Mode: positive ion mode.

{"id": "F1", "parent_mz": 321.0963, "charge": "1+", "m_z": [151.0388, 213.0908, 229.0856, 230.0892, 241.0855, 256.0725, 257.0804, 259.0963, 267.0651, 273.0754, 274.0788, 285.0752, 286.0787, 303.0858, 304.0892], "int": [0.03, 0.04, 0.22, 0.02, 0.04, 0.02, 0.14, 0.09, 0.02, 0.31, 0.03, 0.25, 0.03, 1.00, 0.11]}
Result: Tentative: barceloneic acid A (C16H16O7, [M+H]+), COc1cc(O)c(Oc2cc(C)cc(O)c2C(=O)O)c(CO)c1, or a close isomer. RT = 242 s

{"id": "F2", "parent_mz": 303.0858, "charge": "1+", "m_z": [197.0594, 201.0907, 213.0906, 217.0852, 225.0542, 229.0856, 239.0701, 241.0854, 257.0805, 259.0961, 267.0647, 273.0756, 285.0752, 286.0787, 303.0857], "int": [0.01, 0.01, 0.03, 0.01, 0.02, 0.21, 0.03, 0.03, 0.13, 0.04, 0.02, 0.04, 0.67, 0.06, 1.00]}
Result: Main product ions: 285.0752 C16H13O5+, 229.0856 C14H13O3+. Ion formula C16H15O6+; adduct and structure open. May be an in-source fragment. RT = 254 s

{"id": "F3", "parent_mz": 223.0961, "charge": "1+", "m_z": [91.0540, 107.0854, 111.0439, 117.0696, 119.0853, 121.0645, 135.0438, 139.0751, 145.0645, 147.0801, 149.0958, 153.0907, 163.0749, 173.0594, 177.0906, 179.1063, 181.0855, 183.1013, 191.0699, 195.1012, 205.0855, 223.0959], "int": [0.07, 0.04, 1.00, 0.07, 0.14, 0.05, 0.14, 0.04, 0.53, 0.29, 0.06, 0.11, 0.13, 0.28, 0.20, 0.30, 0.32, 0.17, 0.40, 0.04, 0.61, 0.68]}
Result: Fragments: 205.0855 C12H13O3+, 111.0439 C6H7O2+. Ion formula C12H15O4+; adduct and structure open. RT = 218 s

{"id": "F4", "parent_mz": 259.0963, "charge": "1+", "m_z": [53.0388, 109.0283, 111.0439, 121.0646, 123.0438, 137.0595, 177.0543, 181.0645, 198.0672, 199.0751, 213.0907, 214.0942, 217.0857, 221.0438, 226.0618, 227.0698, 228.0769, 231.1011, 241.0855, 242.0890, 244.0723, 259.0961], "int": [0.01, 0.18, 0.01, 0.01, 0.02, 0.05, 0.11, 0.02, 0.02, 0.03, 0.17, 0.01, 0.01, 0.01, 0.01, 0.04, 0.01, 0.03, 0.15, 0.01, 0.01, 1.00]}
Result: Ion formula C15H15O4+; adduct and structure open. RT = 242 s

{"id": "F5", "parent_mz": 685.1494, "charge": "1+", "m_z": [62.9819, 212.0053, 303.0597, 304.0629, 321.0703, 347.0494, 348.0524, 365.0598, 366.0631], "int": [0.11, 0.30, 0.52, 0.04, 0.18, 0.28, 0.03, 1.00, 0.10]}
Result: No confident match or formula. RT = 247 s

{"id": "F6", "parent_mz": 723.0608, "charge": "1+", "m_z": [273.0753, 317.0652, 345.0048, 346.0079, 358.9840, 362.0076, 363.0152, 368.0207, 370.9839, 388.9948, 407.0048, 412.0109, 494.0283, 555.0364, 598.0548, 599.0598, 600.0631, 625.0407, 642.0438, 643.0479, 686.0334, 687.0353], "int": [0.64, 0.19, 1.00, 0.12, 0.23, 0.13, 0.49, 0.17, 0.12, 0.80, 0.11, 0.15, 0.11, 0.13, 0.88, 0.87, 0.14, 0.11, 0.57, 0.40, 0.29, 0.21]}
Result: Not annotated. RT = 254 s

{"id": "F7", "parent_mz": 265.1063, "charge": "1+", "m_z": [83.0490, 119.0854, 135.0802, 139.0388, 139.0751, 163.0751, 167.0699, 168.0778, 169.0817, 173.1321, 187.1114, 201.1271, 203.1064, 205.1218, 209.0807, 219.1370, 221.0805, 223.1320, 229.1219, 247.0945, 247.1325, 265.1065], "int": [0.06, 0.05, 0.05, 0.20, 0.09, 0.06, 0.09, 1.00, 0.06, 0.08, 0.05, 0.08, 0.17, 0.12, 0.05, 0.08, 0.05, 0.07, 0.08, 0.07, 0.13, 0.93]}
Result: Fragments: 203.1064 C13H15O2+, 139.0751 C8H11O2+, 139.0388 C7H7O3+. Ion formula C14H17O5+; adduct and structure open. RT = 223 s

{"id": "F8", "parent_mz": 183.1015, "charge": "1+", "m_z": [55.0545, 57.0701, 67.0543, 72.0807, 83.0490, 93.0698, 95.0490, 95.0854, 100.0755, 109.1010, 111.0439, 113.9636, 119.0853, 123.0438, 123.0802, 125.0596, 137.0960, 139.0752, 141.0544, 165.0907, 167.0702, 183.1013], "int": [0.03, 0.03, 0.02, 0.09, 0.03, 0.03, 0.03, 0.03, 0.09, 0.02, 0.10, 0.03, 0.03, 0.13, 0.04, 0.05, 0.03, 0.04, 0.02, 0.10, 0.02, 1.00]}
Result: Main product ions: 165.0907 C10H13O2+, 123.0438 C7H7O2+, 111.0439 C6H7O2+. Ion formula C10H15O3+; adduct and structure open. RT = 236 s

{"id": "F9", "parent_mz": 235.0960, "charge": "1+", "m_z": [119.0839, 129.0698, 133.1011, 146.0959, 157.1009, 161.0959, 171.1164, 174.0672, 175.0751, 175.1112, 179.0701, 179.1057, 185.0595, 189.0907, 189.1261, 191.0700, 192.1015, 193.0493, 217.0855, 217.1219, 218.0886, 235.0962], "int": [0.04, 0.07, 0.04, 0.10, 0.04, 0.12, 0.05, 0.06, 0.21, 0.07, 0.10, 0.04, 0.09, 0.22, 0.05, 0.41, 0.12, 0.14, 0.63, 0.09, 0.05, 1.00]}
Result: Assigned ions: 217.0855 C13H13O3+, 193.0493 C10H9O4+, 191.0700 C11H11O3+, 189.0907 C12H13O2+, 175.0751 C11H11O2+, 161.0959 C11H13O+. Likely formula C13H14O4 ([M+H]+, ion C13H15O4+). RT = 215 s

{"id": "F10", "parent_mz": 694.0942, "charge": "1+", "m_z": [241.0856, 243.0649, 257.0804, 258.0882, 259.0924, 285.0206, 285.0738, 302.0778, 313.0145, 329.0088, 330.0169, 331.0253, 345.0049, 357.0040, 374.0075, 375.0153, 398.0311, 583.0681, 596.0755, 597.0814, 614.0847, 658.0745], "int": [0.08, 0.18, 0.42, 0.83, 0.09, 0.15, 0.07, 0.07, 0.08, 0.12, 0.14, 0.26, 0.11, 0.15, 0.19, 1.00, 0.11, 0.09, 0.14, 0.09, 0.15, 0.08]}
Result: No annotation. RT = 245 s

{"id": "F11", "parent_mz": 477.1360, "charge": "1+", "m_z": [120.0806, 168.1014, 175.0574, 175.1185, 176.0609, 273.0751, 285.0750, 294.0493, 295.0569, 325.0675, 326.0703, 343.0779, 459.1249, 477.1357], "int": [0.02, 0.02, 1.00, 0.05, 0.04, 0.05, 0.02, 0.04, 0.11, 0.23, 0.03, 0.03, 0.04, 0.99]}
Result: Unknown. RT = 224 s

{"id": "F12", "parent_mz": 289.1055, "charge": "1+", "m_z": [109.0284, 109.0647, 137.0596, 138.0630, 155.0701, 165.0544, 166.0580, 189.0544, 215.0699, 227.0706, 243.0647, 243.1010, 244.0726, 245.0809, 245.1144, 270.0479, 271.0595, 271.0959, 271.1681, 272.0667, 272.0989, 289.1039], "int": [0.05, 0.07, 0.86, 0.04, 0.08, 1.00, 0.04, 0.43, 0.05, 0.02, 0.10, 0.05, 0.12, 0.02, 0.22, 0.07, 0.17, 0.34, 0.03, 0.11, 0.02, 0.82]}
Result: Not annotated. RT = 250 s

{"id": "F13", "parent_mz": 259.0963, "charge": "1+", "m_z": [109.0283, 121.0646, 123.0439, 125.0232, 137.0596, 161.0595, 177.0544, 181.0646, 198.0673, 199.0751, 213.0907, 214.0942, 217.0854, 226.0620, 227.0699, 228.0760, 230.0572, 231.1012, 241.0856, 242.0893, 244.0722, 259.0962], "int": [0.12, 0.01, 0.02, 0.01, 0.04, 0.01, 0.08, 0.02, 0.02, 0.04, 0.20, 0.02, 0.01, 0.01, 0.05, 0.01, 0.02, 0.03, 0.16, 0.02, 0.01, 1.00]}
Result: Fragment formulas: 241.0856 C15H13O3+, 213.0907 C14H13O2+, 177.0544 C10H9O3+, 109.0283 C6H5O2+. Ion formula C15H15O4+; adduct and structure open. May be an in-source fragment. RT = 252 s

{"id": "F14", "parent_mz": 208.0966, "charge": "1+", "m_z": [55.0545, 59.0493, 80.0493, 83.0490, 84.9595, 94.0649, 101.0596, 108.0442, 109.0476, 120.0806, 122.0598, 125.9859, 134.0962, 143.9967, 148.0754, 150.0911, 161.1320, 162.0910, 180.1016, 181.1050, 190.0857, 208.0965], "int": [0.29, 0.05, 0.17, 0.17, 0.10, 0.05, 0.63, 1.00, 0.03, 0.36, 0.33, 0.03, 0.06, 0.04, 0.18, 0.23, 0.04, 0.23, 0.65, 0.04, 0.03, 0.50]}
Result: Fragments: 180.1016 C10H14NO2+, 120.0806 C8H10N+, 108.0442 C6H6NO+, 101.0596 C5H9O2+. Ion formula C11H14NO3+; adduct and structure open. RT = 233 s

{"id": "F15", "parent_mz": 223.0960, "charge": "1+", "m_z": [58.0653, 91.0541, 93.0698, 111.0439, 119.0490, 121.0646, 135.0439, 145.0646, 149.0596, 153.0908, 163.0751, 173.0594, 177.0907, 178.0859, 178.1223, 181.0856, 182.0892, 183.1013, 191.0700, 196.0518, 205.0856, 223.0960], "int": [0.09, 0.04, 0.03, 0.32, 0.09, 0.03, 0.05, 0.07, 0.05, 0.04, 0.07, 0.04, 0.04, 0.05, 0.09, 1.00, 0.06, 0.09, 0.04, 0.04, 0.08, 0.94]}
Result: Fragment formulas: 181.0856 C10H13O3+, 111.0439 C6H7O2+. Ion formula C12H15O4+; adduct and structure open. RT = 245 s

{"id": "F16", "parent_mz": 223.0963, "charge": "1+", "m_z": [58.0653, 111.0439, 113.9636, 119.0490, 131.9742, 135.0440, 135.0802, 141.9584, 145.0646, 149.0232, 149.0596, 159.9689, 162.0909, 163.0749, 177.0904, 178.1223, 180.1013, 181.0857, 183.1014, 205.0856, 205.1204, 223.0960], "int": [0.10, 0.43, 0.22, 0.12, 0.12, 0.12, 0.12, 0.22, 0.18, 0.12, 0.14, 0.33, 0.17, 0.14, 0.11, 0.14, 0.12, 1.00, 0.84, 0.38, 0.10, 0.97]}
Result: Likely formula C12H14O4 ([M+H]+, ion C12H15O4+). RT = 235 s

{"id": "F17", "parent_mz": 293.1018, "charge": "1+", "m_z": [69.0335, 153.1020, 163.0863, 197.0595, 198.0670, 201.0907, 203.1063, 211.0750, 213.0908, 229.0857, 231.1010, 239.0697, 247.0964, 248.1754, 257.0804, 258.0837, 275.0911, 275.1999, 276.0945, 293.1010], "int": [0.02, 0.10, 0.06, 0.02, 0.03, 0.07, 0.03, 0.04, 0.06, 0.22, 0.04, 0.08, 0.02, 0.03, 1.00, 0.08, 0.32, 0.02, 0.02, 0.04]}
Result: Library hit: Altenuene; C15H16O6; [M+H]+; COc1cc(O)c2c(c1)C1=CC(O)C(O)CC1(C)OC2=O. Isomers are not excluded. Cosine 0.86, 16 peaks. RT = 236 s

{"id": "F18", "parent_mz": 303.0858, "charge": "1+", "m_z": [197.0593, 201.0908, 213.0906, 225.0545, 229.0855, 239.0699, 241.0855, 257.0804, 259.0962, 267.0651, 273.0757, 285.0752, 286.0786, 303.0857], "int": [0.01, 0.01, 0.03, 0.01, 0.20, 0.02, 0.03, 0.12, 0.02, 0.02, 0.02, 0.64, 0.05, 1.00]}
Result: Fragment formulas: 285.0752 C16H13O5+, 257.0804 C15H13O4+, 229.0855 C14H13O3+, 213.0906 C14H13O2+. Ion formula C16H15O6+; adduct and structure open. RT = 244 s

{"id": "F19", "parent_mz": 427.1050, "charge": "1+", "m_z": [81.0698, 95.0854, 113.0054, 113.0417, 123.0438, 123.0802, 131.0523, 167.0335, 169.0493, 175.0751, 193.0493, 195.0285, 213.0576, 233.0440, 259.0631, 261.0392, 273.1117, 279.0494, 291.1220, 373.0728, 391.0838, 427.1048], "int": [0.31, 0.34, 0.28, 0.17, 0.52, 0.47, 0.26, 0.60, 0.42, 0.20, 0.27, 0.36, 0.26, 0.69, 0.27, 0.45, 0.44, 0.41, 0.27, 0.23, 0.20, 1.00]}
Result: Ion formula C19H23O9S+; adduct and structure open. RT = 215 s

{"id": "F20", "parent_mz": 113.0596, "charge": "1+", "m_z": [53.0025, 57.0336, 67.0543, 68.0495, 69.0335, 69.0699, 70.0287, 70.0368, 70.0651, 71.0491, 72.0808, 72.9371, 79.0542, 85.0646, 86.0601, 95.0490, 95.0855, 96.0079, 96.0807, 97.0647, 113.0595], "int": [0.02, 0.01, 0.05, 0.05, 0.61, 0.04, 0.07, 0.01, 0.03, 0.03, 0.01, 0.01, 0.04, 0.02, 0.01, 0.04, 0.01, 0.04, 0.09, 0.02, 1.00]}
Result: Ion formula C6H9O2+; adduct and structure open. RT = 232 s.
Structure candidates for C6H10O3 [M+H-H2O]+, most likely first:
  (Hydroxyethyl)methacrylate, C=C(C)C(=O)OCCO: 0.39
  other: 0.61

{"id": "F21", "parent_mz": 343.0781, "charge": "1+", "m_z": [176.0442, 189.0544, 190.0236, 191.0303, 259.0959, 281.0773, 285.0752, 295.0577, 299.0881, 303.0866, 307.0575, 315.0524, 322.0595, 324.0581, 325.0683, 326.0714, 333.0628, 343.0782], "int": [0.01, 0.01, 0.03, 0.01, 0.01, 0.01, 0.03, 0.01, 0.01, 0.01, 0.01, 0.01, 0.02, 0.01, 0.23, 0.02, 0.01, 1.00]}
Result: Fragment formulas: 325.0683 C16H14NaO6+, 285.0752 C16H13O5+. Likely formula C16H16O7 ([M+Na]+, ion C16H16NaO7+). RT = 244 s

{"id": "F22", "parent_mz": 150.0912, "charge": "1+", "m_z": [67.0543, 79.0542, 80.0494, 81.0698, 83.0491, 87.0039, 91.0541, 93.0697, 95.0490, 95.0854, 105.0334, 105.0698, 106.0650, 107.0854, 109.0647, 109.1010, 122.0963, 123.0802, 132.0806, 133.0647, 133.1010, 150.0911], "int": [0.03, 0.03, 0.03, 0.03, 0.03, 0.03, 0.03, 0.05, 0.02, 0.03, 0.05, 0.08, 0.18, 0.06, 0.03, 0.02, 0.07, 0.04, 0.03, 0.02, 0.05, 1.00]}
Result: Fragments: 106.0650 C7H8N+, 105.0698 C8H9+. Ion formula C9H12NO+; adduct and structure open. RT = 229 s

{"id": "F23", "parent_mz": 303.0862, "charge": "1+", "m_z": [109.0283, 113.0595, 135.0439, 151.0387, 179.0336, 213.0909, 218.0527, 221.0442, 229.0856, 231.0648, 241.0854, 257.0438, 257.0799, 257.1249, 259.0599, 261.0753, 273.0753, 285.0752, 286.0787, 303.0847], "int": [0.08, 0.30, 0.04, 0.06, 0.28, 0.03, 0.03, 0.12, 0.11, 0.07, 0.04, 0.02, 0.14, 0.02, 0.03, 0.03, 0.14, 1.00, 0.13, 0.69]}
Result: Fragments: 285.0752 C16H13O5+, 273.0753 C15H13O5+, 179.0336 C9H7O4+, 113.0595 C6H9O2+. Ion formula C16H15O6+; adduct and structure open. RT = 217 s

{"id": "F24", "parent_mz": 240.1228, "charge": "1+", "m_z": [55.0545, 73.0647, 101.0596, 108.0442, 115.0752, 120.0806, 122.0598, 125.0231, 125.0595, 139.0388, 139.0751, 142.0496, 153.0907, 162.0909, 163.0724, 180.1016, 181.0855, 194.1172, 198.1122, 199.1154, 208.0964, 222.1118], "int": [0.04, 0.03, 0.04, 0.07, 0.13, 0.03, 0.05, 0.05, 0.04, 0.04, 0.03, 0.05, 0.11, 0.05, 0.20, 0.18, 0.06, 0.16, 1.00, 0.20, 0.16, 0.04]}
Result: Assigned ions: 198.1122 C10H16NO3+, 194.1172 C11H16NO2+, 180.1016 C10H14NO2+. Likely formula C12H17NO4 ([M+H]+, ion C12H18NO4+). RT = 224 s

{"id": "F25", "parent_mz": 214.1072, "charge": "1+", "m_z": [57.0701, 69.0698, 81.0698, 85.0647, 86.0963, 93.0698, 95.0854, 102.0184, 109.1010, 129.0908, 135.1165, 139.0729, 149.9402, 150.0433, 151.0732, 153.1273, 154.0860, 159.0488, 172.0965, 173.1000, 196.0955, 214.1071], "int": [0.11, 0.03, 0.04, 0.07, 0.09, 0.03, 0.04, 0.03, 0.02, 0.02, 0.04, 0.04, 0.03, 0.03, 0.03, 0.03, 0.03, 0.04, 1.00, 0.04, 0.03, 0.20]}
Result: Peaks explained: 172.0965 C8H14NO3+, 86.0963 C5H12N+, 85.0647 C5H9O+, 81.0698 C6H9+, 57.0701 C4H9+. Ion formula C10H16NO4+; adduct and structure open. RT = 221 s

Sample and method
Species: Alternaria
Instrument: Q Exactive
Run details: time: 3 weeks; method: C18 reverse phase, positive ESI, Q Exactive; material: fungal culture extract; extract: ethyl acetate
Project: Chemical and Genetic Fungal Diversity
